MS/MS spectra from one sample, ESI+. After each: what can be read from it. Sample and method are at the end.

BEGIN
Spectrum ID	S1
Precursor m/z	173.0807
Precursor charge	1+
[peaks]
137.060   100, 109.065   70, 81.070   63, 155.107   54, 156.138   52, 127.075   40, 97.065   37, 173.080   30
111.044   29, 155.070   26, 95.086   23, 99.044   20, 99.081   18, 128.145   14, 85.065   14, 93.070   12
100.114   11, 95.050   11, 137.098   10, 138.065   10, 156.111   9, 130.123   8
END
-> The ion is C8H13O4+. Observed at 1.4 min.

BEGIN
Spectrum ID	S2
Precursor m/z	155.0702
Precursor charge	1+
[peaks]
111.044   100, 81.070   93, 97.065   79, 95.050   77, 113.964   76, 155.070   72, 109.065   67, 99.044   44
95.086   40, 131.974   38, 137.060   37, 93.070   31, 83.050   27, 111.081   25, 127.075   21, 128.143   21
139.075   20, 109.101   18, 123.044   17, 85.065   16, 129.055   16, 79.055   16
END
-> The ion is C8H11O3+. Observed at 1.4 min.

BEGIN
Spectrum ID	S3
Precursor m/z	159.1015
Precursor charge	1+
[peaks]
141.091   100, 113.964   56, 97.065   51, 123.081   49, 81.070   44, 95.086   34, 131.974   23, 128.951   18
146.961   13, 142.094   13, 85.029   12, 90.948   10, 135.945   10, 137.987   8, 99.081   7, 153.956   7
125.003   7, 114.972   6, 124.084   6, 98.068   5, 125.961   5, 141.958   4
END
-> Fragment formulas: 141.091 C8H13O2+, 97.065 C6H9O+, 95.086 C7H11+, 81.070 C6H9+. Likely formula C8H14O3 ([M+H]+, ion C8H15O3+). Observed at 1.4 min.

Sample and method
Source given for the study: drinking fountain
MS platform: Q Exactive
Preparation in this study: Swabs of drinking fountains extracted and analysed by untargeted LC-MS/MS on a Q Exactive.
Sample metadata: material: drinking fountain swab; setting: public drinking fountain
Title: Wide MS Course Human Habitat Group 5
Keywords: Metabolomics, Meta-metabolimcs
